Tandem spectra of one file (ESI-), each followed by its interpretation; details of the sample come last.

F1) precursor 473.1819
71.014 15 C3H3O2-; 73.029 40 C3H5O2-; 87.009 8 C3H3O3-; 117.020 100 C4H5O4-; 329.176 70 C20H25O4-; 373.166 28 C21H25O6-; 383.149 9 C22H23O6-; 385.204 11; 473.182 98 C25H29O9- (precursor)
-> The ion is C25H29O9-.

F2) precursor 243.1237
174.956 27; 181.123 44 C11H17O2-; 183.103 100 C10H15O3-; 243.124 87 C12H19O5- (precursor)
-> The ion is C12H19O5-. Class: Hydroxy acids and derivatives.

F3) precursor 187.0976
97.066 5 C6H9O-; 125.097 100 C8H13O-; 169.087 3 C9H13O3-; 187.098 79 C9H15O4- (precursor)
-> C9H16O4, seen as [M-H]-. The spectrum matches Azelaic acid, O=C(O)CCCCCCCC(=O)O (MSI level 2). In shorthand, FA 9:1;O2. (Fatty Acyls).

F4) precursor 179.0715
136.053 42 C8H8O2-•; 163.040 17 C9H7O3-; 164.048 49 C9H8O3-•; 179.072 100 C10H11O3- (precursor)
-> Likely formula C10H12O3 ([M-H]-, ion C10H11O3-).

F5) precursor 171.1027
59.013 79 C2H3O2-; 99.082 30 C6H11O-; 126.996 31; 127.113 52 C8H15O-; 171.103 100 C9H15O3- (precursor)
-> The ion is C9H15O3-.

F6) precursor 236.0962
79.957 32; 126.129 4 C8H16N-; 172.134 15 C9H18NO2-; 236.096 100 C9H18NO4S- (precursor)
-> Likely formula C9H19NO4S ([M-H]-, ion C9H18NO4S-).
Structure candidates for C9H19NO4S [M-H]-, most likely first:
(dibutylamino)-oxomethanesulfonic acid, CCCCN(CCCC)C(=O)S(=O)(=O)O: 11%
other: 89%

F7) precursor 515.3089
158.119 83 C8H16NO2-; 227.213 31 C13H27N2O-; 284.234 17 C15H30N3O2-; 441.272 17 C21H37N4O6-; 471.283 91 C22H39N4O7-; 515.309 100 C24H43N4O8- (precursor)
-> The ion is C24H43N4O8-. Class: Carboxylic acids and derivatives.

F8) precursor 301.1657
165.129 4 C11H17O-; 183.139 100 C11H19O2-; 209.119 4; 227.129 8 C12H19O4-; 301.166 37 C15H25O6- (precursor)
-> Likely formula C15H26O6 ([M-H]-, ion C15H25O6-).

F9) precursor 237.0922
115.055 100 C9H7-; 191.087 30 C15H11-; 193.102 87 C15H13-; 237.093 38 C16H13O2- (precursor)
-> The ion is C16H13O2-.

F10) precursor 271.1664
116.072 39 C5H10NO2-; 130.087 7 C6H12NO2-; 154.087 7 C8H12NO2-; 185.166 33 C10H21N2O-; 227.177 6 C12H23N2O2-; 271.167 100 C13H23N2O4- (precursor)
-> The ion is C13H23N2O4-. Class: Carboxylic acids and derivatives.

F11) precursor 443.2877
87.056 44 C3H7N2O-; 158.119 73 C8H16NO2-; 227.213 15 C13H27N2O-; 399.261 100 C19H35N4O5-; 443.288 60 C21H39N4O6- (precursor)
-> Likely formula C21H40N4O6 ([M-H]-, ion C21H39N4O6-). Class: Polypeptides.

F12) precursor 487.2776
73.041 41 C2H5N2O-; 101.036 33 C3H5N2O2-; 142.062 9 C5H8N3O2-; 158.119 82 C8H16NO2-; 227.213 35 C13H27N2O-; 271.202 9 C14H27N2O3-; 284.235 14 C15H30N3O2-; 413.241 47 C19H33N4O6-; 425.241 22 C20H33N4O6-; 443.251 48 C20H35N4O7-; 457.267 18 C21H37N4O7-; 469.267 15 C22H37N4O7-; 487.278 100 C22H39N4O8- (precursor)
-> The ion is C22H39N4O8-.

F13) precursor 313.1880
210.150 100 C12H20NO2-; 253.156 48 C13H21N2O3-; 270.182 65 C13H24N3O3-; 313.188 90 C14H25N4O4- (precursor)
-> Likely formula C14H26N4O4 ([M-H]-, ion C14H25N4O4-).
Structure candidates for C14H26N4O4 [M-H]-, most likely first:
NC(=O)NC(=O)CCCCCCCCCCC(=O)NC(N)=O (in silico): 11%
other: 89%

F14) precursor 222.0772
92.051 81 C6H6N-; 136.040 18 C7H6NO2-; 178.087 10 C10H12NO2-; 222.077 100 C11H12NO4- (precursor)
-> Likely formula C11H13NO4 ([M-H]-, ion C11H12NO4-).

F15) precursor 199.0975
137.097 7 C9H13O-; 155.108 100 C9H15O2-; 199.098 13 C10H15O4- (precursor)
-> Likely formula C10H16O4 ([M-H]-, ion C10H15O4-).
Structure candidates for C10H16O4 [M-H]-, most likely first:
2,7-dimethyloct-4-enedioic acid, CC(CC=CCC(C)C(=O)O)C(=O)O: 11%
2,6R-Dimethyl-2E-octen-1,8-dioic acid, CC(=CCCC(C)CC(=O)O)C(=O)O: 7%
other: 82%

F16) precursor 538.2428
78.959 45 O3P-; 125.097 93 C8H13O-; 140.012 18 C2H7NO4P-; 171.103 47 C9H15O3-; 187.098 49 C9H15O4-; 366.132 37 C14H25NO8P-; 538.242 100 C23H41NO11P- (precursor)
-> The ion is C23H41NO11P-. Class: Glycerophospholipids.

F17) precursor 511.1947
78.959 86 O3P-; 125.097 10 C8H13O-; 152.996 8 C3H6O5P-; 187.098 18 C9H15O4-; 323.090 5 C12H20O8P-; 511.195 100 C21H36O12P- (precursor)
-> The ion is C21H36O12P-. Class: Glycerophospholipids.

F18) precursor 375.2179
257.191 23 C18H25O-; 313.217 29 C21H29O2-; 331.228 100 C21H31O3-; 375.221 21 C22H31O5- (precursor)
-> Likely formula C22H32O5 ([M-H]-, ion C22H31O5-).

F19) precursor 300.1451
57.034 10 C3H5O-; 84.045 100 C4H6NO-; 171.103 50 C9H15O3-; 300.145 75 C14H22NO6- (precursor)
-> The ion is C14H22NO6-.

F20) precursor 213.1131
125.097 3; 187.097 100 C9H15O4-; 188.101 10; 209.079 5
-> Likely formula C11H18O4 ([M-H]-, ion C11H17O4-).
Structure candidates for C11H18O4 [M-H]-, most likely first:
9-ethenoxy-9-oxononanoic acid, C=COC(=O)CCCCCCCC(=O)O (in silico): 15%
other: 85%

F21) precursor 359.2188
74.025 40 C2H4NO2-; 87.056 100 C3H7N2O-; 112.040 7 C5H6NO2-; 113.072 12 C5H9N2O-; 143.083 10 C6H11N2O2-; 187.073 19 C7H11N2O4-; 315.193 46 C15H27N2O5-; 359.219 36 C17H31N2O6- (precursor)
-> The ion is C17H31N2O6-. Class: Carboxylic acids and derivatives.

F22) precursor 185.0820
123.082 96 C8H11O-; 141.092 100 C8H13O2-
-> Likely formula C9H14O4 ([M-H]-, ion C9H13O4-).

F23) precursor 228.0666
156.082 100 C11H10N-; 184.077 52 C12H10NO-; 228.067 72 C13H10NO3- (precursor)
-> Likely formula C13H11NO3 ([M-H]-, ion C13H10NO3-).

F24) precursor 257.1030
151.113 45 C10H15O-; 169.123 100 C10H17O2-; 213.113 81 C11H17O4-; 257.103 18 C12H17O6- (precursor)
-> Likely formula C12H18O6 ([M-H]-, ion C12H17O6-).

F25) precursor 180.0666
92.051 10 C6H6N-; 106.066 17 C7H8N-; 116.051 12 C8H6N-; 134.061 100 C8H8NO-; 136.077 19 C8H10NO-; 180.067 37 C9H10NO3- (precursor)
-> The ion is C9H10NO3-.
